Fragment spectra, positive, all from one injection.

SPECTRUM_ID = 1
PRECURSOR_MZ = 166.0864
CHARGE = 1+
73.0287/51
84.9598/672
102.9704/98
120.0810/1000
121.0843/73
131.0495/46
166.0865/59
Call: Composition C9H12NO2+; not identified further. Possibly formed in the source. Estimated probability 1.00. RT = 0.9 min.
Annotated peaks: 73.0287: C3H5O2+ loss of C6H7N; 120.0810: C8H10N+ loss of CH2O2; 131.0495: C9H7O+ loss of H2O + NH3; 166.0865: C9H12NO2+ precursor

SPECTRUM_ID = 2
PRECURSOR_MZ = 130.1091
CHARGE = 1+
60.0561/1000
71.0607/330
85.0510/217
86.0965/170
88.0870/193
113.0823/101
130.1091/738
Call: Ion C4H12N5+, likely [M+H]+ of C4H11N5; structure open. Class: Organonitrogen compounds. Estimated probability 0.98. RT = 0.6 min.
Annotated peaks: 71.0607: C3H7N2+ loss of CH5N3; 88.0870: C3H10N3+ loss of CH2N2; 113.0823: C4H9N4+ loss of NH3; 130.1091: C4H12N5+ precursor

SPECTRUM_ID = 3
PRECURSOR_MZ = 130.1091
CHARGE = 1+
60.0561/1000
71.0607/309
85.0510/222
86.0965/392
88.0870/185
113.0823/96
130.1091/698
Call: Composition C4H12N5+; not identified further. Class: Organonitrogen compounds. Estimated probability 1.00. RT = 0.4 min.
Annotated peaks: 71.0607: C3H7N2+ loss of CH5N3; 88.0870: C3H10N3+ loss of CH2N2; 113.0823: C4H9N4+ loss of NH3; 130.1091: C4H12N5+ precursor

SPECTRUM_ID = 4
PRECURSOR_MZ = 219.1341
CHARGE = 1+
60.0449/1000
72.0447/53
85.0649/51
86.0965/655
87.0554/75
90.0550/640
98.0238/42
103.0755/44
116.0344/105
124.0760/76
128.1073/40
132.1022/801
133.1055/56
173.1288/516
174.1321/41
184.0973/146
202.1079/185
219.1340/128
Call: C9H18N2O4, [M+H]+: Serylleucine or an isomer (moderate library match). CC(C)CC(NC(=O)C(N)CO)C(=O)O. (Carboxylic acids and derivatives). RT = 0.7 min.
Annotated peaks: 60.0449: C2H6NO+ loss of C7H13NO3; 86.0965: C5H12N+ loss of C4H7NO4; 87.0554: C3H7N2O+ loss of C6H12O3; 90.0550: C3H8NO2+ loss of C6H11NO2; 128.1073: C7H14NO+ loss of C2H5NO3; 132.1022: C6H14NO2+ loss of C3H5NO2; 173.1288: C8H17N2O2+ loss of CH2O2; 184.0973: C9H14NO3+ loss of H2O + NH3; 202.1079: C9H16NO4+ loss of NH3; 219.1340: C9H19N2O4+ precursor

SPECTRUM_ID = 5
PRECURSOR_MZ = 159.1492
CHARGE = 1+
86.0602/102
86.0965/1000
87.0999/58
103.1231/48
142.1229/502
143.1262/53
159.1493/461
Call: C3:0 Cadaverine, C8H18N2O, [M+H]+, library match (level 2). SMILES CCC(=O)NCCCCCN. RT = 0.3 min.
Annotated peaks: 86.0602: C4H8NO+ loss of C4H11N; 86.0965: C5H12N+ loss of C3H7NO; 103.1231: C5H15N2+ loss of C3H4O; 142.1229: C8H16NO+ loss of NH3; 159.1493: C8H19N2O+ precursor

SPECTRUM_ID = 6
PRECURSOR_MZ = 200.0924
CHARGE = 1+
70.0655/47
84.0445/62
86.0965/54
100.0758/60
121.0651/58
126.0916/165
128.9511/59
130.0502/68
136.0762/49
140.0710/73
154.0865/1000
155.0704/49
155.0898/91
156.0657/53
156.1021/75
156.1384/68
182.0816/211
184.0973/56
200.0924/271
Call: Best ion formula, uncertain: C9H14NO4+. Estimated probability 0.89. RT = 0.6 min.
Annotated peaks: 70.0655: C4H8N+ loss of C5H6O4; 84.0445: C4H6NO+ loss of C5H8O3; 86.0965: C5H12N+ loss of C4H2O4; 100.0758: C5H10NO+ loss of C4H4O3; 121.0651: C8H9O+ loss of CH5NO3; 126.0916: C7H12NO+ loss of C2H2O3; 130.0502: C5H8NO3+ loss of C4H6O; 136.0762: C8H10NO+ loss of CH2O2 + H2O; 140.0710: C7H10NO2+ loss of C2H4O2; 154.0865: C8H12NO2+ loss of CH2O2; 155.0704: C8H11O3+ loss of CH3NO; 156.0657: C7H10NO3+ loss of C2H4O; 156.1021: C8H14NO2+ loss of CO2; 182.0816: C9H12NO3+ loss of H2O; 200.0924: C9H14NO4+ precursor

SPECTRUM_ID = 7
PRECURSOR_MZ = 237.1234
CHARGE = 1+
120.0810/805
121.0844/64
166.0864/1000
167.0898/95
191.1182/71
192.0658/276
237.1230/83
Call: Composition C12H17N2O3+; not identified further. Class: Carboxylic acids and derivatives. Estimated probability 1.00. RT = 1.0 min.
Annotated peaks: 120.0810: C8H10N+ loss of C4H7NO3; 166.0864: C9H12NO2+ loss of C3H5NO; 191.1182: C11H15N2O+ loss of CH2O2; 192.0658: C10H10NO3+ loss of C2H7N; 237.1230: C12H17N2O3+ precursor
Ranked candidates for C12H16N2O3 [M+H]+: Ala-phe, CC(N)C(=O)NC(Cc1ccccc1)C(=O)O (29%); 2-(ethylcarbamoylamino)-3-phenylpropanoic acid, CCNC(=O)NC(Cc1ccccc1)C(=O)O (8%); beta-Ala-Phe, NCCC(=O)NC(Cc1ccccc1)C(=O)O (3%); not listed (60%)

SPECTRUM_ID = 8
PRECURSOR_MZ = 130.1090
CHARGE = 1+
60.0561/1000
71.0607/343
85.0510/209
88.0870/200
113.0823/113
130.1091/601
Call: Composition C4H12N5+; not identified further. Class: Organonitrogen compounds. Estimated probability 1.00. RT = 0.3 min.
Annotated peaks: 71.0607: C3H7N2+ loss of CH5N3; 88.0870: C3H10N3+ loss of CH2N2; 113.0823: C4H9N4+ loss of NH3; 130.1091: C4H12N5+ precursor

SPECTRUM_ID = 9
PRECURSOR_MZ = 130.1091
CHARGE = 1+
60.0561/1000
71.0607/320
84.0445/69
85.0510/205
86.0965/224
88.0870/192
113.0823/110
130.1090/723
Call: Ion C4H12N5+, likely [M+H]+ of C4H11N5; structure open. Class: Organonitrogen compounds. Estimated probability 0.99. RT = 0.8 min.
Annotated peaks: 71.0607: C3H7N2+ loss of CH5N3; 88.0870: C3H10N3+ loss of CH2N2; 113.0823: C4H9N4+ loss of NH3; 130.1090: C4H12N5+ precursor

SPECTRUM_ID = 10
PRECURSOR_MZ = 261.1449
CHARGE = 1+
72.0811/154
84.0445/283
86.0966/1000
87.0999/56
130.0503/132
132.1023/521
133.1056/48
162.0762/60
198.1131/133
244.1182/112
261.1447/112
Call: [M+H]+, C11H20N2O5, CC(C)CC(NC(=O)CCC(N)C(=O)O)C(=O)O, gamma-Glutamylleucine [level 2] Isomers are not excluded. Compound class: Organic acids and derivatives / Carboxylic acids and derivatives. RT = 0.9 min.
Annotated peaks: 84.0445: C4H6NO+ loss of C7H15NO4; 86.0966: C5H12N+ loss of C6H9NO5; 130.0503: C5H8NO3+ loss of C6H13NO2; 132.1023: C6H14NO2+ loss of C5H7NO3; 198.1131: C10H16NO3+ loss of CH5NO2; 244.1182: C11H18NO5+ loss of NH3; 261.1447: C11H21N2O5+ precursor

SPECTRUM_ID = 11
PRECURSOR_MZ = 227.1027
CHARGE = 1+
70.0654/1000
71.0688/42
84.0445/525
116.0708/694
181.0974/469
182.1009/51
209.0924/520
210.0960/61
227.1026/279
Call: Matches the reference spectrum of PyroGlu-Pro. Formula C10H14N2O4, ion [M+H]+, structure O=C1CCC(C(=O)N2CCCC2C(=O)O)N1. RT = 0.5 min.
Annotated peaks: 70.0654: C4H8N+ pyrrolinium (proline/pyrrolidine immonium); 84.0445: C4H6NO+ loss of C6H9NO3; 116.0708: C5H10NO2+ loss of C5H5NO2; 181.0974: C9H13N2O2+ loss of CH2O2; 209.0924: C10H13N2O3+ loss of H2O; 227.1026: C10H15N2O4+ precursor

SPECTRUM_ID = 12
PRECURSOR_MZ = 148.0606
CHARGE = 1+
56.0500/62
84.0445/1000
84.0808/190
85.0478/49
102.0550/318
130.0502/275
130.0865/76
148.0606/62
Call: Neutral formula C5H9NO4 ([M+H]+); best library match glutamic acid, SMILES NC(CCC(=O)O)C(=O)O. Belongs to Organic acids and derivatives > Carboxylic acids and derivatives. RT = 0.3 min.
Annotated peaks: 56.0500: C3H6N+ loss of C2H4O4; 84.0445: C4H6NO+ loss of CH2O2 + H2O; 102.0550: C4H8NO2+ loss of CH2O2; 130.0502: C5H8NO3+ loss of H2O; 148.0606: C5H10NO4+ precursor

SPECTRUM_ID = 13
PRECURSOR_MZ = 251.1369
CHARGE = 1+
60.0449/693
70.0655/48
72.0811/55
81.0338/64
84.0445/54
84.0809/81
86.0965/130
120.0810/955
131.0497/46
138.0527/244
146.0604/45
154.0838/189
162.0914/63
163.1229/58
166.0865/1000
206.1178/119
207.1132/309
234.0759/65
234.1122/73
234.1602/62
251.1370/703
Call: Ion C11H20N2NaO3+, likely [M+Na]+ of C11H20N2O3; structure open. This ion alone may not settle the call. Estimated probability 0.93. RT = 1.0 min.
Annotated peaks: 60.0449: C2H6NO+ loss of C9H14NNaO2; 70.0655: C4H8N+ loss of C7H12NNaO3; 72.0811: C4H10N+ loss of C7H10NNaO3; 81.0338: C5H5O+ loss of C6H15N2NaO2; 84.0445: C4H6NO+ loss of C7H14NNaO2; 84.0809: C5H10N+ loss of C6H10NNaO3; 86.0965: C5H12N+ loss of C6H8NNaO3; 120.0810: C8H10N+ loss of C3H10NNaO3; 131.0497: C9H7O+ loss of C2H13N2NaO2; 138.0527: C5H9NNaO2+ loss of C6H11NO; 146.0604: C9H8NO+ loss of C2H12NNaO2; 154.0838: C6H13NNaO2+ loss of C5H7NO; 162.0914: C10H12NO+ loss of CH8NNaO2; 163.1229: C10H15N2+ loss of CH5NaO3; 166.0865: C9H12NO2+ loss of C2H8NNaO; 251.1370: C11H20N2NaO3+ precursor

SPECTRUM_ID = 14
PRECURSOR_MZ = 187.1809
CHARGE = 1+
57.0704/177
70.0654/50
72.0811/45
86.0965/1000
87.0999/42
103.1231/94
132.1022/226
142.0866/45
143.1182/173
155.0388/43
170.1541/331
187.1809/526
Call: Ion C10H23N2O+, likely [M+H]+ of C10H22N2O; structure open. Estimated probability 0.95. RT = 0.7 min.
Annotated peaks: 57.0704: C4H9+ loss of C6H14N2O; 70.0654: C4H8N+ loss of C6H15NO; 72.0811: C4H10N+ loss of C6H13NO; 86.0965: C5H12N+ loss of C5H11NO; 103.1231: C5H15N2+ loss of C5H8O; 143.1182: C7H15N2O+ loss of C3H8; 170.1541: C10H20NO+ loss of NH3; 187.1809: C10H23N2O+ precursor
Ranked candidates for C10H22N2O [M+H]+: C5:0 Cadaverine, CCCCC(=O)NCCCCCN (in silico) (6%); N-(5-aminopentyl)-3-methylbutanamide, CC(C)CC(=O)NCCCCCN (in silico) (5%); not listed (89%)

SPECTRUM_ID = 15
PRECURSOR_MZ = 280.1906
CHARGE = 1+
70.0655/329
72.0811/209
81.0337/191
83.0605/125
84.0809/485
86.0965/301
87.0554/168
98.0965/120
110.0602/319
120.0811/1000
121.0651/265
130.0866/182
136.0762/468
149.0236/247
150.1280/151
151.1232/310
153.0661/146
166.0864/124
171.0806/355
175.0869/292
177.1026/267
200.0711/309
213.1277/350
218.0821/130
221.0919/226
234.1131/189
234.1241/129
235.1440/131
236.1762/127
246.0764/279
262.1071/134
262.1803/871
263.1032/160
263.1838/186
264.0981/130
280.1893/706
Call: No annotation. RT = 0.9 min

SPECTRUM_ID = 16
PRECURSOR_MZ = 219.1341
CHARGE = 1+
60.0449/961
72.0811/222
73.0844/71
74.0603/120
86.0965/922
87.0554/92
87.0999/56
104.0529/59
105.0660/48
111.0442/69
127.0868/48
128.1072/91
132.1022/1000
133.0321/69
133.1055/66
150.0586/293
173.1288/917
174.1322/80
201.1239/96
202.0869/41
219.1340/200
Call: [M+H]+, C9H18N2O4, CC(C)CC(NC(=O)C(N)CO)C(=O)O, Serylleucine [level 2] Could also be Ser-Ile (CCC(C)C(NC(=O)C(N)CO)C(=O)O). Belongs to Organic acids and derivatives > Carboxylic acids and derivatives. RT = 0.5 min.
Annotated peaks: 60.0449: C2H6NO+ loss of C7H13NO3; 72.0811: C4H10N+ loss of C5H9NO4; 74.0603: C3H8NO+ loss of C6H11NO3; 86.0965: C5H12N+ loss of C4H7NO4; 87.0554: C3H7N2O+ loss of C6H12O3; 105.0660: C3H9N2O2+ loss of C6H10O2; 128.1072: C7H14NO+ loss of C2H5NO3; 132.1022: C6H14NO2+ loss of C3H5NO2; 173.1288: C8H17N2O2+ loss of CH2O2; 201.1239: C9H17N2O3+ loss of H2O; 219.1340: C9H19N2O4+ precursor

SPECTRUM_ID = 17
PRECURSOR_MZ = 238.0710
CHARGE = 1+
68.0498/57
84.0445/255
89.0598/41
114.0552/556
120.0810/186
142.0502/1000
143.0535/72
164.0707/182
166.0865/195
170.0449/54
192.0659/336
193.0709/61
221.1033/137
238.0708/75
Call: Composition C11H12NO5+; not identified further. Class: Carboxylic acids and derivatives. Estimated probability 1.00. RT = 1.0 min.
Annotated peaks: 68.0498: C4H6N+ loss of C7H6O5; 84.0445: C4H6NO+ loss of C7H6O4; 114.0552: C5H8NO2+ loss of C6H4O3; 120.0810: C8H10N+ loss of C3H2O5; 142.0502: C6H8NO3+ loss of C5H4O2; 164.0707: C9H10NO2+ loss of C2H2O3; 166.0865: C9H12NO2+ loss of C2O3; 170.0449: C7H8NO4+ loss of C4H4O; 192.0659: C10H10NO3+ loss of CH2O2; 238.0708: C11H12NO5+ precursor

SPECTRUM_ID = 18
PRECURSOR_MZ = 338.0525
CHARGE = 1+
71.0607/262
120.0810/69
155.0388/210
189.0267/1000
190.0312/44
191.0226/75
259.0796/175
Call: Best structure, with high confidence: famotidine, NC(N)=Nc1nc(CSCCC(N)=NS(N)(=O)=O)cs1 (C8H15N7O2S3, [M+H]+). Estimated probability 0.93. RT = 0.8 min.
Annotated peaks: 71.0607: C3H7N2+; 155.0388: C5H7N4S+ loss of C3H9N3O2S2; 189.0267: C5H9N4S2+ loss of C3H7N3O2S; 259.0796: C8H15N6S2+ loss of HNO2S
Ranked candidates for C8H15N7O2S3 [M+H]+: famotidine, NC(N)=Nc1nc(CSCCC(N)=NS(N)(=O)=O)cs1 (93%); not listed (7%)

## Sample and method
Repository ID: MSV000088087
